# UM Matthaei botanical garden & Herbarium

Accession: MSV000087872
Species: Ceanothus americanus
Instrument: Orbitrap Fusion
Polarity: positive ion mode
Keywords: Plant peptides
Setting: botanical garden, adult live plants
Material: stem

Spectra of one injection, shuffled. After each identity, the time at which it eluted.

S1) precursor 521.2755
- 84.0812 (117) [C5H10N+]
- 86.0968 (195) [C5H12N+]
- 128.0705 (147) [C6H10NO2+]
- 134.0963 (999) [C9H12N+]
- 179.1175 (49) [C10H15N2O+]
- 202.1224 (55) [C13H16NO+]
- 273.1591 (155) [C16H21N2O2+]
- 388.2223 (170) [C21H30N3O4+]
- 408.2269 (45) [C24H30N3O3+]
Composition C29H37N4O5+; not identified further. Retention 5.29 min.

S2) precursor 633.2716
- 363.0894 (99) [C12H20NaO11+]
- 495.1313 (999) [C17H28NaO15+]
- 497.1467 (171) [C17H30NaO15+]
- 633.2714 (874) [precursor]
Likely formula C27H46O15 ([M+Na]+, ion C27H46NaO15+). Retention 5.32 min.

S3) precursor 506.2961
- 105.0184 (122) [C3H5O4+]
- 109.1012 (44) [C8H13+]
- 123.1168 (237) [C9H15+]
- 127.0390 (43) [C6H7O3+]
- 135.1166 (60) [C10H15+]
- 149.1322 (168) [C11H17+]
- 205.1948 (999) [C15H25+]
- 231.0499 (54) [C9H11O7+]
- 249.0597 (77) [C9H13O8+]
- 335.6740 (60)
Likely formula C24H40O10 ([M+NH4]+, ion C24H44NO10+). Retention 6.04 min.

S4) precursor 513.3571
- 81.0702 (41) [C6H9+]
- 95.0858 (70) [C7H11+]
- 107.0856 (56) [C8H11+]
- 109.1012 (51) [C8H13+]
- 119.0854 (67) [C9H11+]
- 121.1010 (142) [C9H13+]
- 135.1167 (72) [C10H15+]
- 335.6771 (54)
- 383.2562 (92)
- 401.2668 (91)
- 419.2784 (271) [C25H39O5+ (C7H10 lost)]
- 453.3351 (495) [C30H45O3+ (C2H4O2 lost)]
- 471.3460 (999) [C30H47O4+ (C2H2O lost)]
- 495.3455 (83) [C32H47O4+ (H2O lost)]
- 513.3566 (576) [precursor]
Tentative composition C32H49O5+. Retention 6.23 min.

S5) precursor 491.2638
- 70.0657 (654) [C4H8N+]
- 115.0866 (292) [C5H11N2O+]
- 120.0807 (999) [C8H10N+]
- 138.1275 (184) [C9H16N+]
- 181.1332 (62) [C10H17N2O+]
- 182.1410 (80)
- 183.1489 (225) [C10H19N2O+]
- 202.1222 (382) [C13H16NO+]
- 209.1280 (380) [C11H17N2O2+]
- 283.1436 (62) [C17H19N2O2+]
- 316.2013 (77) [C18H26N3O2+]
- 344.1961 (69) [C19H26N3O3+]
- 349.1902 (221) [C22H25N2O2+]
- 356.1959 (61) [C20H26N3O3+]
- 394.2111 (56) [C23H28N3O3+ (C5H7NO lost)]
- 422.2065 (268) [C24H28N3O4+ (C4H7N lost)]
- 463.2693 (325) [C27H35N4O3+ (CO lost)]
- 473.2536 (132) [C28H33N4O3+ (H2O lost)]
- 491.2643 (343) [precursor]
Likely formula C28H34N4O4 ([M+H]+, ion C28H35N4O4+). Retention 4.99 min.
Possible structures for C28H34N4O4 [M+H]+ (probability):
CC(C)C1Oc2ccc(cc2)C=CNC(=O)C(Cc2ccccc2)NC(=O)C1NC(=O)C1CCCN1 (in silico) 13%
not listed 87%

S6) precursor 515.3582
- 58.0658 (15) [C3H8N+]
- 60.0815 (197) [C3H10N+]
- 86.0968 (91) [C5H12N+]
- 97.0650 (19) [C6H9O+]
- 134.0598 (12) [C8H8NO+]
- 173.1646 (21) [C9H21N2O+]
- 182.1534 (12) [C11H20NO+]
- 190.1224 (31) [C12H16NO+]
- 202.1223 (36) [C13H16NO+]
- 208.1328 (21) [C12H18NO2+]
- 249.1593 (12) [C14H21N2O2+]
- 315.2061 (25) [C19H27N2O2+]
- 343.2014 (17) [C20H27N2O3+]
- 358.2120 (19) [C20H28N3O3+]
- 428.2902 (13) [C25H38N3O3+ (C4H9NO lost)]
- 456.2848 (56) [C26H38N3O4+ (C3H9N lost)]
- 487.3636 (281) [C28H47N4O3+ (CO lost)]
- 515.3585 (999) [precursor]
Composition C29H47N4O4+; not identified further. Class: Carboxylic acids and derivatives. Retention 5.37 min.
Possible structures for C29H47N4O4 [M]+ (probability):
CC(C)CC1NC(=O)C(NC(=O)C(CC(C)C)[N+](C)(C)C)C(C(C)C)Oc2ccc(cc2)C=CNC1=O 13%
not listed 87%

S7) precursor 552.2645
- 69.0341 (48) [C4H5O+]
- 81.0703 (999) [C6H9+]
- 85.0287 (128) [C4H5O2+]
- 95.0859 (86) [C7H11+]
- 97.0287 (168) [C5H5O2+]
- 105.0184 (286)
- 109.0286 (59) [C6H5O2+]
- 115.0392 (125) [C5H7O3+]
- 127.0390 (246) [C6H7O3+]
- 133.0493 (81) [C5H9O4+]
- 137.1322 (530) [C10H17+]
- 145.0495 (198) [C6H9O4+]
- 231.0497 (124) [C9H11O7+]
- 241.0701 (74) [C11H13O6+]
- 249.0598 (58) [C9H13O8+]
- 327.0705 (80)
- 345.0812 (126)
- 363.0913 (44) [C14H19O11+]
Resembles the [M+NH4]+ spectrum of Linalyl beta-vicianoside (C=CC(C)(CCC=C(C)C)OC1OC(COC2OCC(O)C(O)C2O)C(O)C(O)C1O, m/z 466.2647); the precursor differs by +C3H2O3. Formula C24H38O13, [M+NH4]+. The formula is firmer than the structure. Retention 5.72 min.

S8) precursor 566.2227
- 59.0499 (50) [C3H7O+]
- 89.0601 (399) [C4H9O2+]
- 149.0231 (999) [C8H5O3+]
- 189.0542 (71) [C11H9O3+]
- 193.0493 (190) [C10H9O4+]
- 207.0648 (457) [C11H11O4+]
- 237.0752 (137) [C12H13O5+]
- 251.0906 (92) [C13H15O5+]
- 281.1022 (124) [C14H17O6+]
- 295.1169 (356) [C15H19O6+]
- 443.1334 (76)
- 473.1411 (111)
- 531.1848 (52) [C27H31O11+ (H2O + NH3 lost)]
Likely formula C27H32O12 ([M+NH4]+, ion C27H36NO12+). Class: Carboxylic acids and derivatives. Retention 6.39 min.

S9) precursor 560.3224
- 100.1123 (999) [C6H14N+]
- 130.0650 (83) [C9H8N+]
- 159.0914 (205) [C10H11N2+]
- 239.1748 (53) [C13H23N2O2+]
- 444.1911 (45) [C26H26N3O4+]
- 461.2174 (441) [C26H29N4O4+ (C6H13N lost)]
Likely formula C32H41N5O4 ([M+H]+, ion C32H42N5O4+). Retention 5.43 min.

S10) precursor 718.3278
- 81.0704 (999) [C6H9+]
- 85.0287 (109) [C4H5O2+]
- 95.0860 (87) [C7H11+]
- 97.0287 (55) [C5H5O2+]
- 106.0765 (49)
- 109.0286 (210) [C6H5O2+]
- 111.0444 (64) [C6H7O2+]
- 127.0389 (303) [C6H7O3+]
- 137.0598 (62) [C8H9O2+]
- 137.1322 (470) [C10H17+]
- 145.0496 (111) [C6H9O4+]
- 183.0212 (59)
- 213.0393 (80) [C9H9O6+]
- 231.0493 (67) [C9H11O7+]
- 245.0797 (151)
- 263.0910 (65) [C14H15O5+]
- 335.6561 (179)
- 335.7153 (55)
- 357.0803 (128) [C15H17O10+]
- 375.0916 (125) [C15H19O11+]
- 484.1930 (54)
- 502.3250 (56)
Likely formula C33H48O16 ([M+NH4]+, ion C33H52NO16+). Retention 5.86 min.

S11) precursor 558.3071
- 100.1123 (999) [C6H14N+]
- 130.0651 (92) [C9H8N+]
- 155.1179 (58) [C8H15N2O+]
- 159.0915 (132) [C10H11N2+]
- 209.1648 (63) [C12H21N2O+]
- 431.2075 (44) [C25H27N4O3+]
- 459.2023 (284) [C26H27N4O4+ (C6H13N lost)]
- 558.3076 (61) [precursor]
Likely formula C32H39N5O4 ([M+H]+, ion C32H40N5O4+). Class: Carboxylic acids and derivatives. Retention 5.27 min.

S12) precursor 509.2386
- 120.0808 (999) [C8H10N+]
- 136.0754 (40) [C8H10NO+]
- 199.1077 (41) [C9H15N2O3+]
- 202.1224 (186) [C13H16NO+]
- 217.0967 (40) [C12H13N2O2+]
- 227.1022 (139) [C10H15N2O4+]
- 247.1432 (71) [C14H19N2O2+]
- 283.1438 (43) [C17H19N2O2+]
- 344.1598 (136) [C18H22N3O4+]
- 345.1436 (64) [C18H21N2O5+]
- 349.1902 (87) [C22H25N2O2+]
- 362.1701 (79) [C18H24N3O5+]
- 422.2068 (148) [C24H28N3O4+ (C3H5NO2 lost)]
- 464.2183 (81) [C26H30N3O5+ (CH3NO lost)]
- 481.2428 (51) [C26H33N4O5+ (CO lost)]
- 491.2268 (62) [C27H31N4O5+ (H2O lost)]
- 492.2106 (68)
- 509.2377 (69) [precursor]
Composition C27H33N4O6+; not identified further. Retention 4.96 min.

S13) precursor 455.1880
- 81.0704 (164) [C6H9+]
- 95.0859 (269) [C7H11+]
- 109.1013 (374) [C8H13+]
- 121.1012 (239) [C9H13+]
- 123.1168 (894) [C9H15+]
- 133.1010 (169) [C10H13+]
- 135.1166 (311) [C10H15+]
- 149.1324 (156) [C11H17+]
- 161.1319 (140) [C12H17+]
- 163.1477 (190) [C12H19+]
- 187.1478 (202) [C14H19+]
- 189.1638 (168) [C14H21+]
- 191.1790 (202) [C14H23+]
- 201.1635 (171) [C15H21+]
- 203.1792 (307) [C15H23+]
- 247.1686 (369) [C16H23O2+]
- 315.2318 (195)
- 369.2779 (161)
- 409.3452 (189)
- 411.1980 (246) [C19H32NaO8+ (CO2 lost)]
- 437.3409 (636)
- 455.1879 (999) [precursor]
Likely formula C20H32O10 ([M+Na]+, ion C20H32NaO10+). Retention 5.64 min.

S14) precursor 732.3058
- 69.0340 (61) [C4H5O+]
- 81.0338 (69) [C5H5O+]
- 81.0703 (999) [C6H9+]
- 85.0287 (195) [C4H5O2+]
- 95.0857 (103) [C7H11+]
- 97.0287 (115) [C5H5O2+]
- 99.0445 (69) [C5H7O2+]
- 105.0184 (144) [C3H5O4+]
- 109.0285 (410) [C6H5O2+]
- 111.0443 (59) [C6H7O2+]
- 127.0389 (819) [C6H7O3+]
- 137.1322 (412) [C10H17+]
- 145.0492 (222) [C6H9O4+]
- 147.0287 (87) [C5H7O5+]
- 159.0284 (71) [C6H7O5+]
- 213.0386 (147) [C9H9O6+]
- 231.0491 (246) [C9H11O7+]
- 273.0594 (87) [C11H13O8+]
- 291.0710 (57) [C11H15O9+]
- 339.0708 (138) [C15H15O9+]
- 357.0812 (270) [C15H17O10+]
- 375.0917 (343) [C15H19O11+]
Likely formula C33H46O17 ([M+NH4]+, ion C33H50NO17+). Retention 5.75 min.

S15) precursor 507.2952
- 86.0968 (999) [C5H12N+]
- 120.0808 (327) [C8H10N+]
- 202.1223 (209) [C13H16NO+]
- 231.1489 (46) [C14H19N2O+]
- 233.1645 (71) [C14H21N2O+]
- 247.1436 (129) [C14H19N2O2+]
- 259.1437 (353) [C15H19N2O2+]
- 315.2062 (88) [C19H27N2O2+]
- 360.2275 (73) [C20H30N3O3+]
- 372.2277 (48) [C21H30N3O3+]
- 376.2012 (139) [C23H26N3O2+]
- 388.2221 (251) [C21H30N3O4+]
- 394.2121 (101) [C23H28N3O3+]
- 479.3009 (46) [C28H39N4O3+ (CO lost)]
- 489.2859 (113) [C29H37N4O3+ (H2O lost)]
- 490.2691 (74) [C29H36N3O4+ (NH3 lost)]
- 507.2968 (90) [precursor]
Likely formula C29H38N4O4 ([M+H]+, ion C29H39N4O4+). Retention 5.18 min.
Possible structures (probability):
CCC(C)C1NC(=O)C(NC(=O)C(N)Cc2ccccc2)C(C(C)C)Oc2ccc(cc2)C=CNC1=O as [M+H]+ (in silico) 6%
CC(C)CC1NC(=O)C(NC(=O)C(N)Cc2ccccc2)C(C(C)C)Oc2ccc(cc2)C(O)CNC1=O as [M+H-H2O]+ 4%
not listed 90%

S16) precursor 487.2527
- 81.0703 (127) [C6H9+]
- 85.0288 (286) [C4H5O2+]
- 93.0701 (125) [C7H9+]
- 95.0858 (153) [C7H11+]
- 100.1122 (325)
- 105.0184 (158) [C3H5O4+]
- 107.0857 (190) [C8H11+]
- 109.0285 (152) [C6H5O2+]
- 109.1014 (210) [C8H13+]
- 121.1011 (126) [C9H13+]
- 123.1167 (234) [C9H15+]
- 125.1323 (225) [C9H17+]
- 127.0388 (330) [C6H7O3+]
- 135.1166 (547) [C10H15+]
- 145.0495 (122) [C6H9O4+]
- 147.1162 (112) [C11H15+]
- 149.1323 (239) [C11H17+]
- 153.1271 (310) [C10H17O+]
- 159.0287 (153) [C6H7O5+]
- 203.1792 (318) [C15H23+]
- 205.1949 (140) [C15H25+]
- 221.1896 (999) [C15H25O+]
Composition C24H39O10+; not identified further. Retention 5.52 min.

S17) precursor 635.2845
- 120.0807 (140) [C8H10N+]
- 134.0962 (999) [C9H12N+]
- 146.0596 (43) [C9H8NO+]
- 189.1016 (56) [C11H13N2O+]
- 293.1275 (43) [C18H17N2O2+]
- 502.1961 (182) [C28H28N3O6+]
Likely formula C37H38N4O6 ([M+H]+, ion C37H39N4O6+). Class: Carboxylic acids and derivatives. Retention 5.04 min.
Possible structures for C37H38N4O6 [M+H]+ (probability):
CNC(Cc1ccccc1)C(=O)NC1C(O)=NC(Cc2ccccc2)C(O)=NC(C(=O)O)Cc2ccc(cc2)OC1c1ccccc1 (in silico) 14%
not listed 86%

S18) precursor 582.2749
- 81.0703 (999) [C6H9+]
- 85.0289 (126) [C4H5O2+]
- 95.0858 (96) [C7H11+]
- 97.0287 (43) [C5H5O2+]
- 105.0184 (134) [C3H5O4+]
- 109.0287 (112) [C6H5O2+]
- 127.0389 (295) [C6H7O3+]
- 137.1323 (443) [C10H17+]
- 145.0495 (177) [C6H9O4+]
- 147.0283 (46) [C5H7O5+]
- 213.0395 (64) [C9H9O6+]
- 231.0498 (138) [C9H11O7+]
- 249.0604 (53) [C9H13O8+]
- 357.0802 (108)
- 375.0911 (97)
Likely formula C25H40O14 ([M+NH4]+, ion C25H44NO14+). Retention 5.42 min.

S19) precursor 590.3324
- 86.0968 (56) [C5H12N+]
- 203.1175 (999) [C12H15N2O+]
- 303.2059 (41)
- 370.2120 (55) [C21H28N3O3+]
- 398.2066 (48) [C22H28N3O4+]
- 443.2645 (196) [C24H35N4O4+]
- 590.3315 (111) [precursor]
Likely formula C33H43N5O5 ([M+H]+, ion C33H44N5O5+). Class: Carboxylic acids and derivatives. Retention 5.38 min.

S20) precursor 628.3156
- 69.0340 (95) [C4H5O+]
- 81.0703 (415) [C6H9+]
- 85.0288 (269) [C4H5O2+]
- 87.0445 (169) [C4H7O2+]
- 97.0286 (222) [C5H5O2+]
- 115.0390 (630) [C5H7O3+]
- 127.0389 (138) [C6H7O3+]
- 133.0494 (999) [C5H9O4+]
- 137.1321 (183) [C10H17+]
- 145.0494 (390) [C6H9O4+]
- 163.0598 (205) [C6H11O5+]
- 259.0805 (84) [C11H15O7+]
- 277.0923 (48) [C11H17O8+]
- 295.1014 (42) [C11H19O9+]
- 325.1135 (55) [C12H21O10+]
Likely formula C27H46O15 ([M+NH4]+, ion C27H50NO15+). Retention 5.33 min.

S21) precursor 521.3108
- 84.0812 (57) [C5H10N+]
- 86.0968 (204) [C5H12N+]
- 128.0706 (65)
- 134.0963 (999) [C9H12N+]
- 179.1176 (57) [C10H15N2O+]
- 202.1223 (66) [C13H16NO+]
- 273.1593 (164) [C16H21N2O2+]
- 388.2222 (179) [C21H30N3O4+]
- 408.2273 (47) [C24H30N3O3+]
Level 3: related to the [M+H]+ ion of cyFLLY-dc, CC(C)CC1NC(=O)C(NC(=O)C(N)Cc2ccccc2)C(C(C)C)Oc2ccc(cc2)C=CNC1=O, with +CH2 (+14.0157 Da). Ion C30H41N4O4+, neutral C30H40N4O4. The link is tentative. Retention 5.29 min.

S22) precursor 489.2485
- 70.0657 (999) [C4H8N+]
- 115.0866 (175) [C5H11N2O+]
- 120.0808 (894) [C8H10N+]
- 125.0709 (336) [C6H9N2O+]
- 136.1119 (200) [C9H14N+]
- 141.1019 (82) [C7H13N2O+]
- 179.1174 (146) [C10H15N2O+]
- 180.1253 (318) [C10H16N2O+•]
- 181.1332 (200) [C10H17N2O+]
- 200.1066 (216) [C13H14NO+]
- 207.1122 (167) [C11H15N2O2+]
- 229.1334 (138) [C14H17N2O+]
- 257.1278 (92) [C15H17N2O2+]
- 283.1435 (73) [C17H19N2O2+]
- 314.1856 (101) [C18H24N3O2+]
- 342.1811 (65) [C19H24N3O3+]
- 347.1744 (183) [C22H23N2O2+]
- 392.1962 (80) [C23H26N3O3+ (C5H7NO lost)]
- 420.1908 (330) [C24H26N3O4+ (C4H7N lost)]
- 461.2538 (478) [C27H33N4O3+ (CO lost)]
- 471.2375 (96) [C28H31N4O3+ (H2O lost)]
- 489.2506 (397) [precursor]
Likely formula C28H32N4O4 ([M+H]+, ion C28H33N4O4+). Retention 4.77 min.

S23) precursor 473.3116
- 86.0968 (999) [C5H12N+]
- 100.1123 (84) [C6H14N+]
- 154.1588 (58) [C10H20N+]
- 197.1646 (42) [C11H21N2O+]
- 199.1802 (56) [C11H23N2O+]
- 202.1222 (184) [C13H16NO+]
- 225.1593 (301) [C12H21N2O2+]
- 247.1435 (91) [C14H19N2O2+]
- 249.1593 (42) [C14H21N2O2+]
- 275.1382 (58) [C15H19N2O3+]
- 315.2060 (98) [C19H27N2O2+]
- 338.2431 (59) [C18H32N3O3+]
- 342.2171 (79) [C20H28N3O2+]
- 360.2274 (125) [C20H30N3O3+]
- 388.2222 (596) [C21H30N3O4+ (C5H11N lost)]
- 445.3157 (45) [C25H41N4O3+ (CO lost)]
- 455.3006 (137) [C26H39N4O3+ (H2O lost)]
- 456.2849 (77) [C26H38N3O4+ (NH3 lost)]
- 473.3113 (136) [precursor]
Likely formula C26H40N4O4 ([M+H]+, ion C26H41N4O4+). Retention 5.06 min.

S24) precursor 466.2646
- 57.0343 (56) [C3H5O+]
- 69.0340 (143) [C4H5O+]
- 81.0702 (143) [C6H9+]
- 85.0288 (375) [C4H5O2+]
- 87.0445 (290) [C4H7O2+]
- 97.0286 (313) [C5H5O2+]
- 115.0391 (999) [C5H7O3+]
- 121.1015 (69) [C9H13+]
- 122.1041 (52)
- 127.0390 (190) [C6H7O3+]
- 133.0495 (993) [C5H9O4+]
- 135.1170 (57) [C10H15+]
- 137.1321 (128) [C10H17+]
- 145.0493 (513) [C6H9O4+]
- 150.0760 (141) [C5H12NO4+]
- 163.0598 (166) [C6H11O5+]
- 207.0639 (59)
- 259.0808 (58)
- 279.8618 (47)
- 295.1017 (72) [C11H19O9+]
- 304.0516 (70)
- 317.1948 (165) [C16H29O6+]
Likely formula C21H36O10 ([M+NH4]+, ion C21H40NO10+). Class: Prenol lipids. Retention 5.36 min.

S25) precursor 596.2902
- 81.0703 (999) [C6H9+]
- 85.0289 (75) [C4H5O2+]
- 95.0859 (127) [C7H11+]
- 97.0288 (47) [C5H5O2+]
- 105.0187 (58) [C3H5O4+]
- 109.0285 (170) [C6H5O2+]
- 127.0388 (339) [C6H7O3+]
- 137.1323 (437) [C10H17+]
- 145.0492 (122) [C6H9O4+]
- 147.0285 (45) [C5H7O5+]
- 231.0490 (110) [C9H11O7+]
- 249.0599 (40) [C9H13O8+]
- 339.0694 (59)
- 357.0809 (162)
- 375.0911 (192)
Likely formula C26H42O14 ([M+NH4]+, ion C26H46NO14+). Retention 5.71 min.
